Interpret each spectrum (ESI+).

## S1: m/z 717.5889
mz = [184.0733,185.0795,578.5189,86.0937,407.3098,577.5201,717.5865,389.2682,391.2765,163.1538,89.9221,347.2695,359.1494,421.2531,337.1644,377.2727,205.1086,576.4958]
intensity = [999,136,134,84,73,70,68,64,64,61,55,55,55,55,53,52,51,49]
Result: [M+H]+ of SM 35:1;O2, C40H81N2O6P (rule-based lipid annotation). RT = 482 s

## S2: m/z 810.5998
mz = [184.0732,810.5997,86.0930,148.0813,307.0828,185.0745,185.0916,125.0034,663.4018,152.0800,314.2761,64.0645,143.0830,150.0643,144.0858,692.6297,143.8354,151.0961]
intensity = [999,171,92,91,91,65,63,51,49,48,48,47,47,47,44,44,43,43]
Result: Fragments are those of a phosphatidylcholine. Mass fits PC 38:4, C46H84NO8P, as [M+H]+. RT = 634 s.
Peaks: 151.0961 C6H15O4+

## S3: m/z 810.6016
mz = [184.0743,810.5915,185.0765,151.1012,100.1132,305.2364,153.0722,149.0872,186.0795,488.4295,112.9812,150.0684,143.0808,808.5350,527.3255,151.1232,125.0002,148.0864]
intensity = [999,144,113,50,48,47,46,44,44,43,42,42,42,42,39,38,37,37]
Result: Lipid: PC 38:4 (C46H84NO8P, [M+H]+). RT = 635 s.
Peaks: 488.4295 C28H58NO5+; 810.5915 C46H85NO8P+ precursor

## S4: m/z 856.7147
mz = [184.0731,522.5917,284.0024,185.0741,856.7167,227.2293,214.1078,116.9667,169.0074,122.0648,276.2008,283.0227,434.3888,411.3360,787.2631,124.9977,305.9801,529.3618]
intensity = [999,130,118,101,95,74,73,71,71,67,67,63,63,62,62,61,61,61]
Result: Level 3: PC O-42:2 | C50H98NO7P | [M+H]+. RT = 565 s.
Peaks: 214.1078 C10H16NO4+; 529.3618 C29H54O6P+; 856.7167 C50H99NO7P+ precursor

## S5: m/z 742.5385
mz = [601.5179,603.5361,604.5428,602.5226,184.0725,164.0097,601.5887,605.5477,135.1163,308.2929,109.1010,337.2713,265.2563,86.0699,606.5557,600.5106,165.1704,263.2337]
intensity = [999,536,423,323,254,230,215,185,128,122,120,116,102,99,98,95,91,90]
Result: The ion is C41H77NO8P+. Confidence 0.99. RT = 621 s.
Peaks: 109.1010 C8H13+; 135.1163 C10H15+; 164.0097 C4H7NO4P+; 308.2929 C20H38NO+; 337.2713 C21H37O3+; 600.5106 C35H71NO4P+; 601.5179 C39H69O4+; 603.5361 C39H71O4+

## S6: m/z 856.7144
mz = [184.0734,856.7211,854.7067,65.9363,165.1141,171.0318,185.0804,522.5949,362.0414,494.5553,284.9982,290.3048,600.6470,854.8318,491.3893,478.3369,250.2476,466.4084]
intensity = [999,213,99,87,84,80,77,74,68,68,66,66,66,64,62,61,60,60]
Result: [M+H]+ of PC O-42:2, C50H98NO7P (rule-based lipid annotation). RT = 560 s.
Peaks: 185.0804 C9H13O4+; 522.5949 C36H76N+; 600.6470 C42H82N+; 856.7211 C50H99NO7P+ precursor

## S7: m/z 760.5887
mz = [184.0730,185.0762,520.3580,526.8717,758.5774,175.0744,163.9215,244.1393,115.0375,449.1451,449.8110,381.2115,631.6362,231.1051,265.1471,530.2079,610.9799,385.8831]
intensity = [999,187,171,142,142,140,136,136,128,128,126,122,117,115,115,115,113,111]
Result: phosphatidylcholine; PC 34:1; C42H82NO8P; [M+H]+. RT = 363 s.
Peaks: 115.0375 C5H7O3+; 175.0744 C11H11O2+; 231.1051 C17H13N+•; 265.1471 C18H19NO+•

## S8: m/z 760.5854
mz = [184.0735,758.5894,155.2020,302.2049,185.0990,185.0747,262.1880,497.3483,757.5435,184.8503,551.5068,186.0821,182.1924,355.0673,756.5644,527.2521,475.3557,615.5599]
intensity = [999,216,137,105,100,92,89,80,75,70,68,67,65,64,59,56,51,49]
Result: phosphatidylcholine; PC 34:1; C42H82NO8P; [M+H]+. Only the total of carbons and double bonds is known. RT = 770 s.
Peaks: 475.3557 C26H52O5P+; 551.5068 C35H67O4+

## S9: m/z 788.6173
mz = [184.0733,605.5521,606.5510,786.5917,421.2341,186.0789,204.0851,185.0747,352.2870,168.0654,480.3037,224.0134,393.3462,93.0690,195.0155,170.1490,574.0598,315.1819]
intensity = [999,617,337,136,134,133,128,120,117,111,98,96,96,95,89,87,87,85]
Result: phosphatidylcholine; PC 36:1; C44H86NO8P; [M+H]+. RT = 431 s.
Peaks: 93.0690 C7H9+; 168.0654 C8H10NO3+; 204.0851 C8H14NO5+; 393.3462 C22H50O3P+

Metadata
Instrument: maXis
Sample metadata: run type: blank
Data set: Bicarbonate and Pseudomonas 3D
